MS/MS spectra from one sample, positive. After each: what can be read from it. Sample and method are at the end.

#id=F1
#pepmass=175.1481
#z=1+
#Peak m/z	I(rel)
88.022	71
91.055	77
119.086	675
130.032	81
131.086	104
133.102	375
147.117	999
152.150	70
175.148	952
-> Main product ions: 147.117 C11H15+, 133.102 C10H13+, 131.086 C10H11+, 119.086 C9H11+, 91.055 C7H7+. Composition C13H19+; not identified further. Estimated probability 1.00. RT 19.2 min.

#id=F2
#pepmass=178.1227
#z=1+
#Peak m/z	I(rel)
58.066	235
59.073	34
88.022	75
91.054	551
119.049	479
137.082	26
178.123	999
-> Peaks explained: 119.049 C8H7O+, 91.054 C7H7+, 58.066 C3H8N+. Composition C11H16NO+; not identified further. Estimated probability 1.00. RT 19.3 min.
Structure candidates for C11H16NO [M]+, most likely first: trimethyl(phenacyl)azanium, C[N+](C)(C)CC(=O)c1ccccc1, p=0.45; (4-formylphenyl)methyl-trimethylazanium, C[N+](C)(C)Cc1ccc(C=O)cc1, p=0.07; trimethyl-(2-oxo-1-phenylethyl)azanium, C[N+](C)(C)C(C=O)c1ccccc1, p=0.04; other, p=0.44

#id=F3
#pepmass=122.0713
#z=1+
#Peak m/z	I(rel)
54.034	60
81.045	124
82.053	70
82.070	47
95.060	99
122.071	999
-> Peaks explained: 95.060 C5H7N2+, 81.045 C4H5N2+, 54.034 C3H4N+. Composition C6H8N3+; not identified further. Estimated probability 1.00. RT 19.4 min.

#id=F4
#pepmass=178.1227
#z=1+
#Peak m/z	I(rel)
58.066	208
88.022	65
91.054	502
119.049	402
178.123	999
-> Peaks explained: 119.049 C8H7O+, 91.054 C7H7+, 58.066 C3H8N+. Composition C11H16NO+; not identified further. Estimated probability 1.00. RT 19.4 min.
Structure candidates for C11H16NO [M]+, most likely first: trimethyl(phenacyl)azanium, C[N+](C)(C)CC(=O)c1ccccc1, p=0.45; (4-formylphenyl)methyl-trimethylazanium, C[N+](C)(C)Cc1ccc(C=O)cc1, p=0.07; trimethyl-(2-oxo-1-phenylethyl)azanium, C[N+](C)(C)C(C=O)c1ccccc1, p=0.04; other, p=0.44

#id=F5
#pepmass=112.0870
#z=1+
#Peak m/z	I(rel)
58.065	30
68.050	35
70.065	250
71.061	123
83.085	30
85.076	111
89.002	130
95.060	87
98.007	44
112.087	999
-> Peaks explained: 95.060 C5H7N2+, 85.076 C4H9N2+, 71.061 C3H7N2+, 70.065 C4H8N+. Composition C5H10N3+; not identified further. Class: Azoles. Estimated probability 1.00. RT 19.6 min.

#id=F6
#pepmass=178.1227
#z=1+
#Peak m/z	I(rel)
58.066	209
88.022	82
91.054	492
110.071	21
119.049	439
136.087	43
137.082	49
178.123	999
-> Main product ions: 119.049 C8H7O+, 91.054 C7H7+, 58.066 C3H8N+. Composition C11H16NO+; not identified further. Estimated probability 1.00. RT 19.6 min.
Structure candidates for C11H16NO [M]+, most likely first: trimethyl(phenacyl)azanium, C[N+](C)(C)CC(=O)c1ccccc1, p=0.45; (4-formylphenyl)methyl-trimethylazanium, C[N+](C)(C)Cc1ccc(C=O)cc1, p=0.07; trimethyl-(2-oxo-1-phenylethyl)azanium, C[N+](C)(C)C(C=O)c1ccccc1, p=0.04; other, p=0.44

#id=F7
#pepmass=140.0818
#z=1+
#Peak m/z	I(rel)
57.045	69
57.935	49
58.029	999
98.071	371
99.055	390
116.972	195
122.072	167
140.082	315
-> Fragments: 99.055 C4H7N2O+, 58.029 C2H4NO+. Composition C6H10N3O+; not identified further. Estimated probability 1.00. RT 19.6 min.

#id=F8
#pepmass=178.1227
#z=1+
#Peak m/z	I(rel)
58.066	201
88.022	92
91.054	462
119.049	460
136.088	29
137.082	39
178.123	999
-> Assigned ions: 119.049 C8H7O+, 91.054 C7H7+, 58.066 C3H8N+. Composition C11H16NO+; not identified further. Estimated probability 1.00. RT 19.7 min.
Structure candidates for C11H16NO [M]+, most likely first: trimethyl(phenacyl)azanium, C[N+](C)(C)CC(=O)c1ccccc1, p=0.45; (4-formylphenyl)methyl-trimethylazanium, C[N+](C)(C)Cc1ccc(C=O)cc1, p=0.07; trimethyl-(2-oxo-1-phenylethyl)azanium, C[N+](C)(C)C(C=O)c1ccccc1, p=0.04; other, p=0.44

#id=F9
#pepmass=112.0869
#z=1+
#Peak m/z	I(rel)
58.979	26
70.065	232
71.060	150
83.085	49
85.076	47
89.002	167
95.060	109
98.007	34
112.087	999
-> Assigned ions: 95.060 C5H7N2+, 85.076 C4H9N2+, 71.060 C3H7N2+, 70.065 C4H8N+. Composition C5H10N3+; not identified further. Class: Azoles. Estimated probability 1.00. RT 19.7 min.

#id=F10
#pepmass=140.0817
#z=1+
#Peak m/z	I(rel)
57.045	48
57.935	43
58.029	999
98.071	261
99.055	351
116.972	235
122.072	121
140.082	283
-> Assigned ions: 122.072 C6H8N3+, 99.055 C4H7N2O+, 98.071 C4H8N3+, 58.029 C2H4NO+. Composition C6H10N3O+; not identified further. Estimated probability 1.00. RT 19.8 min.

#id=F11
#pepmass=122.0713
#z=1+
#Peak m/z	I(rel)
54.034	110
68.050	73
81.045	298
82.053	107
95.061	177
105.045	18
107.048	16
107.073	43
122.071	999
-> Composition C6H8N3+; not identified further. Estimated probability 1.00. RT 19.8 min.

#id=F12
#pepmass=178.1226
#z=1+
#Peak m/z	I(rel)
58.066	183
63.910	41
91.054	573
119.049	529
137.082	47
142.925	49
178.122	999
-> Fragment formulas: 119.049 C8H7O+, 91.054 C7H7+, 58.066 C3H8N+. Composition C11H16NO+; not identified further. Estimated probability 1.00. RT 19.9 min.
Structure candidates for C11H16NO [M]+, most likely first: (3-formylphenyl)methyl-trimethylazanium, C[N+](C)(C)Cc1cccc(C=O)c1, p=0.34; (2-formylphenyl)methyl-trimethylazanium, C[N+](C)(C)Cc1ccccc1C=O, p=0.27; trimethyl(phenacyl)azanium, C[N+](C)(C)CC(=O)c1ccccc1, p=0.16; (4-formylphenyl)methyl-trimethylazanium, C[N+](C)(C)Cc1ccc(C=O)cc1, p=0.04; other, p=0.19

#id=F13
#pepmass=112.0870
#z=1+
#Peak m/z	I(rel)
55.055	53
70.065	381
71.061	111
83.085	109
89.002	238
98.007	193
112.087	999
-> Fragments: 71.061 C3H7N2+, 70.065 C4H8N+. Likely formula C5H9N3 ([M+H]+, ion C5H10N3+). Estimated probability 0.93. RT 19.9 min.
Structure candidates for C5H9N3 [M+H]+, most likely first: 4,5-dimethyl-1H-imidazol-2-amine, Cc1nc(N)[nH]c1C, p=0.10; Betazole, NCCc1ccn[nH]1, p=0.06; N'-cyano-N,N-dimethylethanimidamide, CC(=NC#N)N(C)C, p=0.03; other, p=0.81

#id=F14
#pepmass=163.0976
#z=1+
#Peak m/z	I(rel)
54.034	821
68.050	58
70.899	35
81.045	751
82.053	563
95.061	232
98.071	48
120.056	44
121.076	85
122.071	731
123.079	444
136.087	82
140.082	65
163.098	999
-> Fragments: 136.087 C7H10N3+, 122.071 C6H8N3+, 121.076 C7H9N2+, 95.061 C5H7N2+, 81.045 C4H5N2+, 54.034 C3H4N+. Composition C8H11N4+; not identified further. Estimated probability 1.00. RT 19.9 min.

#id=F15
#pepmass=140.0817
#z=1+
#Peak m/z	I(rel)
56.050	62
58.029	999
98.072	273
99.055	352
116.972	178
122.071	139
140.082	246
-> Composition C6H10N3O+; not identified further. Estimated probability 1.00. RT 19.9 min.

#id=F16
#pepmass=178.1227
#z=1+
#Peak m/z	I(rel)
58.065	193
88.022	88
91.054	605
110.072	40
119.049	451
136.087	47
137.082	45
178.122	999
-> Fragment formulas: 119.049 C8H7O+, 91.054 C7H7+. Composition C11H16NO+; not identified further. Estimated probability 1.00. RT 20.0 min.
Structure candidates for C11H16NO [M]+, most likely first: trimethyl(phenacyl)azanium, C[N+](C)(C)CC(=O)c1ccccc1, p=0.45; (4-formylphenyl)methyl-trimethylazanium, C[N+](C)(C)Cc1ccc(C=O)cc1, p=0.07; trimethyl-(2-oxo-1-phenylethyl)azanium, C[N+](C)(C)C(C=O)c1ccccc1, p=0.04; other, p=0.44

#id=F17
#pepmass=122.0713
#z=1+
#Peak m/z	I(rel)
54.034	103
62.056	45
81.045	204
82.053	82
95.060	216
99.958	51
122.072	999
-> Fragments: 95.060 C5H7N2+, 81.045 C4H5N2+, 54.034 C3H4N+. Composition C6H8N3+; not identified further. Estimated probability 1.00. RT 20.0 min.

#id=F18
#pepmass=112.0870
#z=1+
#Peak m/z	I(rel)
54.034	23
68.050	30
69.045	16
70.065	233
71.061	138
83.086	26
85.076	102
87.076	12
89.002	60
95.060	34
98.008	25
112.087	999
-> Composition C5H10N3+; not identified further. Class: Azoles. Estimated probability 1.00. RT 20.0 min.

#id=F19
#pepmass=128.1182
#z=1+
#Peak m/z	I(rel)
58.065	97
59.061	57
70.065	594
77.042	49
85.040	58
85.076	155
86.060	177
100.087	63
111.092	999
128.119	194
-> Assigned ions: 111.092 C6H11N2+, 70.065 C4H8N+. Composition C6H14N3+; not identified further. Estimated probability 1.00. RT 20.1 min.
Structure candidates for C6H13N3 [M+H]+, most likely first: (2-methyl-1,4,5,6-tetrahydropyrimidin-6-yl)methanamine, CC1=NCCC(CN)N1, p=0.12; 3-(3-aminopropylamino)propanenitrile, N#CCCNCCCN, p=0.06; other, p=0.82

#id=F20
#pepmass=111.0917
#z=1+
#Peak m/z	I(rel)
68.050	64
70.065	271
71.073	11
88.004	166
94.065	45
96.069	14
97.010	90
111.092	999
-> Fragments: 94.065 C6H8N+, 70.065 C4H8N+, 68.050 C4H6N+. Composition C6H11N2+; not identified further. Estimated probability 1.00. RT 20.1 min.

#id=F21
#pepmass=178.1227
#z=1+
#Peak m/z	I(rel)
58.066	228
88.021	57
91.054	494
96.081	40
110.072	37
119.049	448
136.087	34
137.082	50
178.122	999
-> Fragment formulas: 119.049 C8H7O+, 91.054 C7H7+, 58.066 C3H8N+. Composition C11H16NO+; not identified further. Estimated probability 1.00. RT 20.1 min.
Structure candidates for C11H16NO [M]+, most likely first: trimethyl(phenacyl)azanium, C[N+](C)(C)CC(=O)c1ccccc1, p=0.45; (4-formylphenyl)methyl-trimethylazanium, C[N+](C)(C)Cc1ccc(C=O)cc1, p=0.07; trimethyl-(2-oxo-1-phenylethyl)azanium, C[N+](C)(C)C(C=O)c1ccccc1, p=0.04; other, p=0.44

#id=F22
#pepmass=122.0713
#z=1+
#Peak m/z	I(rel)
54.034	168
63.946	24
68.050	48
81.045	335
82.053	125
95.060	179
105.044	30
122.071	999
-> Assigned ions: 95.060 C5H7N2+, 81.045 C4H5N2+, 68.050 C4H6N+, 54.034 C3H4N+. Composition C6H8N3+; not identified further. Estimated probability 1.00. RT 20.2 min.

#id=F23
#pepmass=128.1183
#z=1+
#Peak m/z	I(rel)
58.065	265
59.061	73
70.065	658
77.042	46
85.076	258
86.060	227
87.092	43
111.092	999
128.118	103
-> Fragments: 111.092 C6H11N2+, 85.076 C4H9N2+, 70.065 C4H8N+, 58.065 C3H8N+. Likely formula C6H13N3 ([M+H]+, ion C6H14N3+). Estimated probability 0.90. RT 20.2 min.
Structure candidates for C6H13N3 [M+H]+, most likely first: 2-(2-methyl-4,5-dihydroimidazol-1-yl)ethanamine, CC1=NCCN1CCN, p=0.23; (2-methyl-1,4,5,6-tetrahydropyrimidin-6-yl)methanamine, CC1=NCCC(CN)N1, p=0.06; 2,6-dimethyl-1,4,5,6-tetrahydropyrimidin-4-amine, CC1=NC(N)CC(C)N1, p=0.04; other, p=0.67

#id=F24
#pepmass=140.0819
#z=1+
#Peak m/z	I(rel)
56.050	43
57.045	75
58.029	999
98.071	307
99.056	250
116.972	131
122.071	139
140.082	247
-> Fragments: 122.071 C6H8N3+, 99.056 C4H7N2O+, 98.071 C4H8N3+, 58.029 C2H4NO+, 57.045 C2H5N2+, 56.050 C3H6N+. Composition C6H10N3O+; not identified further. Estimated probability 1.00. RT 20.2 min.

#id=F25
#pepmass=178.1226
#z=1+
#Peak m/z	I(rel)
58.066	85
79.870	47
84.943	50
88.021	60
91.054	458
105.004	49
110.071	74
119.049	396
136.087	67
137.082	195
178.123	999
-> Composition C11H16NO+; not identified further. Estimated probability 1.00. RT 20.3 min.
Structure candidates for C11H16NO [M]+, most likely first: trimethyl(phenacyl)azanium, C[N+](C)(C)CC(=O)c1ccccc1, p=0.45; (4-formylphenyl)methyl-trimethylazanium, C[N+](C)(C)Cc1ccc(C=O)cc1, p=0.07; trimethyl-(2-oxo-1-phenylethyl)azanium, C[N+](C)(C)C(C=O)c1ccccc1, p=0.04; other, p=0.44

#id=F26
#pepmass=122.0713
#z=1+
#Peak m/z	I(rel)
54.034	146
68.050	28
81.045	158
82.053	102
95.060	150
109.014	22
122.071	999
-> Assigned ions: 95.060 C5H7N2+, 81.045 C4H5N2+, 54.034 C3H4N+. Composition C6H8N3+; not identified further. Estimated probability 1.00. RT 20.3 min.

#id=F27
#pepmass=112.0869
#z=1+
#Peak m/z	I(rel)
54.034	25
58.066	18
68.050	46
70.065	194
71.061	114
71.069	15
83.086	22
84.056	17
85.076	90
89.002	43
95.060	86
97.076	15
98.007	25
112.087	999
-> Main product ions: 95.060 C5H7N2+, 85.076 C4H9N2+, 71.061 C3H7N2+, 70.065 C4H8N+, 68.050 C4H6N+, 54.034 C3H4N+. Composition C5H10N3+; not identified further. Estimated probability 1.00. RT 20.3 min.

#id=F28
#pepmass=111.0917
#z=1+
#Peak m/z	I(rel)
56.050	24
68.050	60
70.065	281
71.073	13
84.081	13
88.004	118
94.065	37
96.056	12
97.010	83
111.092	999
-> Fragment formulas: 70.065 C4H8N+, 68.050 C4H6N+. Composition C6H11N2+; not identified further. Estimated probability 1.00. RT 20.3 min.

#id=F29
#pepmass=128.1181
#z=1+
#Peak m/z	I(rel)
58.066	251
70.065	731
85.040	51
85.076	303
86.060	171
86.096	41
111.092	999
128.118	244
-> Peaks explained: 111.092 C6H11N2+, 86.096 C5H12N+, 85.076 C4H9N2+, 70.065 C4H8N+, 58.066 C3H8N+. Composition C6H14N3+; not identified further. Estimated probability 1.00. RT 20.4 min.
Structure candidates for C6H13N3 [M+H]+, most likely first: 3-(3-aminopropylamino)propanenitrile, N#CCCNCCCN, p=0.10; (2-methyl-1,4,5,6-tetrahydropyrimidin-6-yl)methanamine, CC1=NCCC(CN)N1, p=0.06; other, p=0.84

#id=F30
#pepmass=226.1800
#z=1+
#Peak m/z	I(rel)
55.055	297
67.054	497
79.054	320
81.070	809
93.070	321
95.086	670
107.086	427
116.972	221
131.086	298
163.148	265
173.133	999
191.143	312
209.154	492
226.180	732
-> Assigned ions: 173.133 C13H17+, 95.086 C7H11+, 81.070 C6H9+. Composition C13H24NO2+; not identified further. Estimated probability 1.00. RT 20.4 min.

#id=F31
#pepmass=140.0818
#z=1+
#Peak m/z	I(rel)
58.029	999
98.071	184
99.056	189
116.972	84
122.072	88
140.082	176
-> Main product ions: 99.056 C4H7N2O+, 58.029 C2H4NO+. Composition C6H10N3O+; not identified further. Estimated probability 1.00. RT 20.4 min.

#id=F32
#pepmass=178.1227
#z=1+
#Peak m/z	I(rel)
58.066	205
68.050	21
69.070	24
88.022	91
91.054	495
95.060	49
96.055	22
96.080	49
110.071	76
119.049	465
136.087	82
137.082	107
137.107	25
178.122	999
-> Main product ions: 119.049 C8H7O+, 91.054 C7H7+. Composition C11H16NO+; not identified further. Estimated probability 1.00. RT 20.4 min.
Structure candidates for C11H16NO [M]+, most likely first: trimethyl(phenacyl)azanium, C[N+](C)(C)CC(=O)c1ccccc1, p=0.45; (4-formylphenyl)methyl-trimethylazanium, C[N+](C)(C)Cc1ccc(C=O)cc1, p=0.07; trimethyl-(2-oxo-1-phenylethyl)azanium, C[N+](C)(C)C(C=O)c1ccccc1, p=0.04; other, p=0.44

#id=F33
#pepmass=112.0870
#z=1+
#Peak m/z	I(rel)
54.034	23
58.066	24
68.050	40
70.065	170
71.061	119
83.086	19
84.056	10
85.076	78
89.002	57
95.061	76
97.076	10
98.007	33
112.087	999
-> Composition C5H10N3+; not identified further. Estimated probability 1.00. RT 20.5 min.

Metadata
Organism: Camellia sinensis
MS platform: Thermo Q-Exactive Focus
Study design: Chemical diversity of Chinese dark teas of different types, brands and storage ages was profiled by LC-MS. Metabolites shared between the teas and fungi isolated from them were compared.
Time: 3 years storage
Material: dark tea leaves
Treatment: Pu-erh tea
Factory: China Tuhsu Yunnan Tea Imp.&Exp. Co. Ltd Kunming Tea Factory
Dataset: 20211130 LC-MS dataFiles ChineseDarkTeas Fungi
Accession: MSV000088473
